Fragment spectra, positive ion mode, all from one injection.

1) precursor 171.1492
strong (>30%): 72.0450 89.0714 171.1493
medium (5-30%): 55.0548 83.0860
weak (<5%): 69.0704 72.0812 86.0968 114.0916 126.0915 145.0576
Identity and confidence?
Ion C9H19N2O+, likely [M+H]+ of C9H18N2O; structure open. Retention 2.8 min.
Annotated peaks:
  55.0548 C4H7+
  69.0704 C5H9+
  72.0450 C3H6NO+
  72.0812 C4H10N+
  83.0860 C6H11+
  86.0968 C5H12N+
  89.0714 C3H9N2O+
  126.0915 C7H12NO+
  171.1493 precursor
Structure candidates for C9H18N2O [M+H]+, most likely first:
  3-Cyclohexyl-1,1-dimethylurea, CN(C)C(=O)NC1CCCCC1: 0.38
  not listed: 0.62

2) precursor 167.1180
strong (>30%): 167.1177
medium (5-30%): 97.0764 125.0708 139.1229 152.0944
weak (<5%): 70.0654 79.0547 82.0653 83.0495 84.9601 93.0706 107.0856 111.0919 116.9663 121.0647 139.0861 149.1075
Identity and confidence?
Ion C9H15N2O+, likely [M+H]+ of C9H14N2O; structure open. Retention 2.8 min.
Annotated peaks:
  70.0654 C4H8N+
  79.0547 C6H7+
  83.0495 C5H7O+
  97.0764 C5H9N2+
  107.0856 C8H11+
  111.0919 C6H11N2+
  121.0647 C8H9O+
  125.0708 C6H9N2O+
  139.0861 C7H11N2O+
  139.1229 C8H15N2+
  149.1075 C9H13N2+
  152.0944 C8H12N2O+•
  167.1177 precursor
Structure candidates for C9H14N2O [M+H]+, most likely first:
  6-ethyl-3-propan-2-yl-1H-pyrazin-2-one, CCc1cnc(C(C)C)c(=O)[nH]1: 0.31
  5,6-dimethyl-3-propan-2-yl-1H-pyrazin-2-one, Cc1nc(C(C)C)c(=O)[nH]c1C: 0.07
  not listed: 0.62

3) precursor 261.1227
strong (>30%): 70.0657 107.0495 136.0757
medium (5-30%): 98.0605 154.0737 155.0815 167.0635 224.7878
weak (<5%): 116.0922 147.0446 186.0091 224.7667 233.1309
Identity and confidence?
[M+H]+, C14H16N2O3, O=C1C(Cc2ccc(O)cc2)N=C(O)C2CCCN12, cyclo(tyrosyl-prolyl) [level 2]. Retention 2.8 min.
Annotated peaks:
  70.0657 C4H8N+ pyrrolinium (proline/pyrrolidine immonium)
  98.0605 C5H8NO+
  107.0495 C7H7O+ hydroxybenzyl
  136.0757 C8H10NO+ tyrosine immonium
  147.0446 C9H7O2+
  155.0815 C7H11N2O2+ from *C1N=C(O)C2CCCN2C1=O

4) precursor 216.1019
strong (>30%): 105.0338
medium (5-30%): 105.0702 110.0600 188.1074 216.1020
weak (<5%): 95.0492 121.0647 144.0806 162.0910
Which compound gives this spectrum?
Ion formula C13H14NO2+; adduct and structure open. Retention 2.8 min.
Annotated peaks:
  105.0338 C7H5O+
  105.0702 C8H9+
  110.0600 C6H8NO+
  188.1074 C12H14NO+
  216.1020 precursor

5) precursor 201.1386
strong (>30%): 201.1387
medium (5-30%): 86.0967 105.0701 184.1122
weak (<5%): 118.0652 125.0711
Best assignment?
Ion C13H17N2+, likely [M+H]+ of C13H16N2; structure open. Retention 2.8 min.
Annotated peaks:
  86.0967 C5H12N+
  105.0701 C8H9+
  118.0652 C8H8N+
  184.1122 C13H14N+
  201.1387 precursor
Structure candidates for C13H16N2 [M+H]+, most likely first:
  2-pyridin-4-yl-9-azabicyclo[4.2.1]non-2-ene, C1=C(c2ccncc2)C2CCC(CC1)N2: 0.14
  Cc1ccc2c(c1)C1CCCC1C(N)=N2: 0.04
  2-pyridin-3-yl-9-azabicyclo[4.2.1]non-2-ene, C1=C(c2cccnc2)C2CCC(CC1)N2: 0.04
  not listed: 0.78

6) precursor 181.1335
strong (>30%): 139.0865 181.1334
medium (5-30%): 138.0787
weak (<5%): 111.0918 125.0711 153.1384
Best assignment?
Ion C10H17N2O+, likely [M+H]+ of C10H16N2O; structure open. Class: Diazines. Retention 2.8 min.
Annotated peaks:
  111.0918 C6H11N2+
  125.0711 C6H9N2O+
  138.0787 C7H10N2O+•
  139.0865 C7H11N2O+
  153.1384 C9H17N2+
  181.1334 precursor

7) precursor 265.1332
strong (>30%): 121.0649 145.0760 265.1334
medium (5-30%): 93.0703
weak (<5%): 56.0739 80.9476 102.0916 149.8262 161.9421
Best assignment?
Ion C17H17N2O+, likely [M+H]+ of C17H16N2O; structure open. Retention 2.8 min.
Annotated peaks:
  93.0703 C7H9+
  121.0649 C8H9O+
  145.0760 C9H9N2+
  265.1334 precursor
Structure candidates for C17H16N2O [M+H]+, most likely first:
  Oc1ccc(CCN=Cc2c[nH]c3ccccc23)cc1 (in silico): 0.13
  not listed: 0.87

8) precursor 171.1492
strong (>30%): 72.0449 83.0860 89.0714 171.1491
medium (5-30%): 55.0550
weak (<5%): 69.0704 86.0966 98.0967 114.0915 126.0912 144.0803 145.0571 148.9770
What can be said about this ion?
Ion C9H19N2O+, likely [M+H]+ of C9H18N2O; structure open. Retention 2.9 min.
Annotated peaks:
  55.0550 C4H7+
  69.0704 C5H9+
  72.0449 C3H6NO+
  83.0860 C6H11+
  86.0966 C5H12N+
  89.0714 C3H9N2O+
  98.0967 C6H12N+
  171.1491 precursor
Structure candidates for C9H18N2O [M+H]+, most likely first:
  3-Cyclohexyl-1,1-dimethylurea, CN(C)C(=O)NC1CCCCC1: 0.38
  not listed: 0.62

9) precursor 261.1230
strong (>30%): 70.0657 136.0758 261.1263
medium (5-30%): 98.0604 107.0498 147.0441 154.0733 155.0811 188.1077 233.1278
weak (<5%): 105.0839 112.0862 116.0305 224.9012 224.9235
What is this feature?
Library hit: cyclo(tyrosyl-prolyl); C14H16N2O3; [M+H]+; O=C1C(Cc2ccc(O)cc2)N=C(O)C2CCCN12. Isomers are not excluded. Retention 2.9 min.
Annotated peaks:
  70.0657 C4H8N+ pyrrolinium (proline/pyrrolidine immonium)
  98.0604 C5H8NO+
  107.0498 C7H7O+ hydroxybenzyl
  136.0758 C8H10NO+ tyrosine immonium
  147.0441 C9H7O2+
  155.0811 C7H11N2O2+ from *C1N=C(O)C2CCCN2C1=O
  188.1077 C12H14NO+
  233.1278 C13H17N2O2+
  261.1263 precursor

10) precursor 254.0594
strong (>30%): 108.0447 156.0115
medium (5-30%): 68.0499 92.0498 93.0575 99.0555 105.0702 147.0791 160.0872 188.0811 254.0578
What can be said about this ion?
Ion C10H12N3O3S+, likely [M+H]+ of C10H11N3O3S; structure open. Class: Benzene and substituted derivatives. Retention 2.9 min.
Annotated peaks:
  68.0499 C4H6N+
  92.0498 C6H6N+
  93.0575 C6H7N+•
  99.0555 C4H7N2O+
  105.0702 C8H9+
  108.0447 C6H6NO+
  156.0115 C6H6NO2S+
  160.0872 C9H10N3+
  188.0811 C10H10N3O+
  254.0578 precursor

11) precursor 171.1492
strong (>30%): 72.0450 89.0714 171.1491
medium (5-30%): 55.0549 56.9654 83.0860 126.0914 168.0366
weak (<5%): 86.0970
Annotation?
Ion C9H19N2O+, likely [M+H]+ of C9H18N2O; structure open. Retention 2.9 min.
Annotated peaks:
  55.0549 C4H7+
  72.0450 C3H6NO+
  83.0860 C6H11+
  86.0970 C5H12N+
  89.0714 C3H9N2O+
  126.0914 C7H12NO+
  171.1491 precursor
Structure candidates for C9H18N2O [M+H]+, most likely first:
  3-Cyclohexyl-1,1-dimethylurea, CN(C)C(=O)NC1CCCCC1: 0.38
  not listed: 0.62

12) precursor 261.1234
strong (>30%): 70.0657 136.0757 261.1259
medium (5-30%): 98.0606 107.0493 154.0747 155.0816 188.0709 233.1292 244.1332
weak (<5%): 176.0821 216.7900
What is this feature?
Level 2: cyclo(tyrosyl-prolyl) | C14H16N2O3 | [M+H]+ | O=C1C(Cc2ccc(O)cc2)N=C(O)C2CCCN12 Isomers are not excluded. Class: Organic acids and derivatives / Carboxylic acids and derivatives. Retention 3.0 min.
Annotated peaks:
  70.0657 C4H8N+ pyrrolinium (proline/pyrrolidine immonium)
  98.0606 C5H8NO+
  107.0493 C7H7O+ hydroxybenzyl
  136.0757 C8H10NO+ tyrosine immonium
  155.0816 C7H11N2O2+ from *C1N=C(O)C2CCCN2C1=O
  233.1292 C13H17N2O2+
  261.1259 precursor

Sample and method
Species: Escherichia coli
Instrument: Q Exactive HF
Study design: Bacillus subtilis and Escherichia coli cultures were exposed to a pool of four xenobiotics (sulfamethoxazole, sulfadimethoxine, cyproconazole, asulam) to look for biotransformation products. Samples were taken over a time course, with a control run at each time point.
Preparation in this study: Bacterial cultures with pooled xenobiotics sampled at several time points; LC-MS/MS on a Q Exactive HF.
Sample: time: time point 8; method: Q Exactive HF
Study: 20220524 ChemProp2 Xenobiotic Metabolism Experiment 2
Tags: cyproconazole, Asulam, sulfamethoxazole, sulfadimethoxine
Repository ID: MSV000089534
